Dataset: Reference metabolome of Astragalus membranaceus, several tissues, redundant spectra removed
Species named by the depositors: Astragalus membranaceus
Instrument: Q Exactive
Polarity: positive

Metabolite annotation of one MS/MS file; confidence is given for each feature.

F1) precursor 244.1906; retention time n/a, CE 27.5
strong (>30%): 198.1853 [C12H24NO+ (CH2O2 lost)]
medium (5-30%): 130.1229 [C7H16NO+ (C6H10O2 lost)] 244.1908 [C13H26NO3+ precursor] 212.1394 168.1133 69.0707 [C5H9+ (C8H17NO3 lost)] 180.1746 [C12H22N+ (CH2O2 + H2O lost)] 86.0971 [C5H12N+ (C8H14O3 lost)]
weak (<5%): 142.1227 95.0862 184.1444 98.0970 60.0564 111.0557
Interpretation: Likely formula C13H25NO3 ([M+H]+, ion C13H26NO3+). Class: Carboxylic acids and derivatives.

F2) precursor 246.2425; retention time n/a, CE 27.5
strong (>30%): 246.2427 [C14H32NO2+ precursor]
medium (5-30%): 88.0762 228.2321 [C14H30NO+ (H2O lost)] 106.0868 70.0659
weak (<5%): 102.0915 57.0707 [C4H9+ (C10H23NO2 lost)] 85.1019 [C6H13+ (C8H19NO2 lost)] 71.0863 [C5H11+ (C9H21NO2 lost)] 184.2060 [C12H26N+ (C2H6O2 lost)] 202.2153
Interpretation: Ion formula C14H32NO2+; adduct and structure open.

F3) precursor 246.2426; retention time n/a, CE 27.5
strong (>30%): 246.2427 [C14H32NO2+ precursor]
medium (5-30%): 88.0763 106.0867 228.2318 [C14H30NO+ (H2O lost)] 70.0659
weak (<5%): 102.0918 57.0708 [C4H9+ (C10H23NO2 lost)] 71.0864 [C5H11+ (C9H21NO2 lost)] 202.2168 [C12H28NO+ (C2H4O lost)] 85.1019 [C6H13+ (C8H19NO2 lost)]
Interpretation: Ion formula C14H32NO2+; adduct and structure open.

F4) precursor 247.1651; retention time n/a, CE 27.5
strong (>30%): 146.1177 [C7H16NO2+ (C4H7NO2 lost)] 86.0971 [C5H12N+ (C6H11NO4 lost)] 74.0608 [C3H8NO+ (C8H15NO3 lost)]
medium (5-30%): 187.1436 [C9H19N2O2+ (C2H4O2 lost)] 247.1646 [C11H23N2O4+ precursor] 56.0505 [C3H6N+ (C8H17NO4 lost)] 84.0451 [C4H6NO+ (C7H17NO3 lost)] 120.0810 [C8H10N+ (C3H13NO4 lost)] 229.1543 [C11H21N2O3+ (H2O lost)] 58.0660 [C3H8N+ (C8H15NO4 lost)] 101.0715 [C4H9N2O+ (C7H14O3 lost)]
weak (<5%): 72.0816 215.1391 169.1336 67.0550
Interpretation: Likely formula C11H22N2O4 ([M+H]+, ion C11H23N2O4+). Class: Carboxylic acids and derivatives.
Structure candidates for C11H22N2O4 [M+H]+, most likely first: COC(=O)C(CC(C)C)NC(=O)C(N)C(C)O (in silico) (0.10) | CCC(C)C(NC(=O)C(N)C(C)O)C(=O)OC (in silico) (0.03) | other (0.87)

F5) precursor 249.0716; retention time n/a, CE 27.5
strong (>30%): 146.0448 [C5H8NO4+ (C3H5NO3 lost)] 203.0662 [C7H11N2O5+ (CH2O2 lost)]
medium (5-30%): 174.0397 [C6H8NO5+ (C2H5NO2 lost)] 118.0502 [C4H8NO3+ (C4H5NO4 lost)] 231.0611 [C8H11N2O6+ (H2O lost)] 171.0399 [C6H7N2O4+ (C2H6O3 lost)] 58.0297 [C2H4NO+ (C6H9NO6 lost)] 86.0242 [C3H4NO2+ (C5H9NO5 lost)] 56.0505 [C3H6N+ (C5H7NO7 lost)] 131.0340 [C5H7O4+ (C3H6N2O3 lost)] 133.0497 [C5H9O4+ (C3H4N2O3 lost)] 104.0532 157.0249 [C5H5N2O4+ (C3H8O3 lost)]
weak (<5%): 144.0292 [C5H6NO4+ (C3H7NO3 lost)] 249.0721 [C8H13N2O7+ precursor] 153.0294 [C6H5N2O3+ (C2H8O4 lost)] 132.0293 72.0815 100.0397 111.0444
Interpretation: Likely formula C8H12N2O7 ([M+H]+, ion C8H13N2O7+).

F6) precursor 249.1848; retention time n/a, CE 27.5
strong (>30%): 137.0599 [C8H9O2+ (C8H16 lost)] 81.0706 [C6H9+ (C10H16O2 lost)]
medium (5-30%): 111.0446 [C6H7O2+ (C10H18 lost)] 249.1849 [C16H25O2+ precursor] 231.1748 [C16H23O+ (H2O lost)] 203.1794 [C15H23+ (CH2O2 lost)] 95.0863 [C7H11+ (C9H14O2 lost)] 161.0965 [C11H13O+ (C5H12O lost)] 109.0654 [C7H9O+ (C9H16O lost)] 147.1168 [C11H15+ (C5H10O2 lost)] 69.0707 [C5H9+ (C11H16O2 lost)] 109.1014 [C8H13+ (C8H12O2 lost)] 121.1013 [C9H13+ (C7H12O2 lost)] 119.0857 [C9H11+ (C7H14O2 lost)] 107.0860 [C8H11+ (C8H14O2 lost)] 67.0551 [C5H7+ (C11H18O2 lost)] 133.1011 [C10H13+ (C6H12O2 lost)] 175.1119 [C12H15O+ (C4H10O lost)] 135.1171 [C10H15+ (C6H10O2 lost)] 93.0704 [C7H9+ (C9H16O2 lost)] 163.1116 [C11H15O+ (C5H10O lost)] 213.1640 [C16H21+ (2 H2O lost)] 125.0601 [C7H9O2+ (C9H16 lost)] 149.0965 [C10H13O+ (C6H12O lost)] 79.0549 [C6H7+ (C10H18O2 lost)] 161.1330 [C12H17+ (C4H8O2 lost)] 135.0806 [C9H11O+ (C7H14O lost)] 221.1903 [C15H25O+ (CO lost)]
weak (<5%): 123.1169 [C9H15+ (C7H10O2 lost)] 83.0497 [C5H7O+ (C11H18O lost)] 55.0551 123.0807 143.0859 151.1117 55.0188 151.0753
Interpretation: Ion formula C16H25O2+; adduct and structure open.

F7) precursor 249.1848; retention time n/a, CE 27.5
strong (>30%): 137.0599 [C8H9O2+ (C8H16 lost)]
medium (5-30%): 81.0707 [C6H9+ (C10H16O2 lost)] 249.1848 [C16H25O2+ precursor] 95.0860 [C7H11+ (C9H14O2 lost)] 231.1745 [C16H23O+ (H2O lost)] 147.1168 [C11H15+ (C5H10O2 lost)] 161.0964 [C11H13O+ (C5H12O lost)] 203.1795 [C15H23+ (CH2O2 lost)] 111.0446 [C6H7O2+ (C10H18 lost)] 121.1014 [C9H13+ (C7H12O2 lost)] 107.0860 [C8H11+ (C8H14O2 lost)] 133.1013 [C10H13+ (C6H12O2 lost)] 93.0704 [C7H9+ (C9H16O2 lost)] 109.0652 [C7H9O+ (C9H16O lost)] 67.0551 [C5H7+ (C11H18O2 lost)] 119.0855 [C9H11+ (C7H14O2 lost)] 137.0962 [C9H13O+ (C7H12O lost)] 109.1016 [C8H13+ (C8H12O2 lost)] 175.1122 [C12H15O+ (C4H10O lost)] 135.0805 [C9H11O+ (C7H14O lost)] 69.0707 [C5H9+ (C11H16O2 lost)] 55.0188 [C3H3O+ (C13H22O lost)] 79.0550 [C6H7+ (C10H18O2 lost)] 163.1118 [C11H15O+ (C5H10O lost)] 161.1329 [C12H17+ (C4H8O2 lost)] 55.0552 [C4H7+ (C12H18O2 lost)] 135.1172 [C10H15+ (C6H10O2 lost)] 83.0499 [C5H7O+ (C11H18O lost)] 213.1646 [C16H21+ (2 H2O lost)]
weak (<5%): 221.1899 83.0862 147.0805 125.0595 149.0964 151.0755 123.1169
Interpretation: Ion formula C16H25O2+; adduct and structure open.

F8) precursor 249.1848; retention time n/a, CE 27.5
strong (>30%): 93.0704 [C7H9+ (C9H16O2 lost)] 121.1014 [C9H13+ (C7H12O2 lost)] 79.0550 [C6H7+ (C10H18O2 lost)] 91.0548 [C7H7+ (C9H18O2 lost)] 249.1848 [C16H25O2+ precursor] 107.0860 [C8H11+ (C8H14O2 lost)]
medium (5-30%): 133.1012 [C10H13+ (C6H12O2 lost)] 67.0551 [C5H7+ (C11H18O2 lost)] 119.0857 [C9H11+ (C7H14O2 lost)] 81.0707 [C6H9+ (C10H16O2 lost)] 199.1482 [C15H19+ (CH6O2 lost)] 135.1169 [C10H15+ (C6H10O2 lost)] 217.1590 [C15H21O+ (CH4O lost)] 95.0862 [C7H11+ (C9H14O2 lost)] 175.1479 [C13H19+ (C3H6O2 lost)] 131.0858 [C10H11+ (C6H14O2 lost)] 105.0704 [C8H9+ (C8H16O2 lost)] 69.0707 [C5H9+ (C11H16O2 lost)] 117.0701 [C9H9+ (C7H16O2 lost)] 95.0496 [C6H7O+ (C10H18O lost)] 135.0806 [C9H11O+ (C7H14O lost)] 189.1636 [C14H21+ (C2H4O2 lost)] 55.0551 [C4H7+ (C12H18O2 lost)] 143.0857 157.1012 173.1322 [C13H17+ (C3H8O2 lost)]
weak (<5%): 83.0498 [C5H7O+ (C11H18O lost)] 99.0807 85.0655 137.0960 109.1016 83.0861 97.0652
Interpretation: Ion formula C16H25O2+; adduct and structure open.
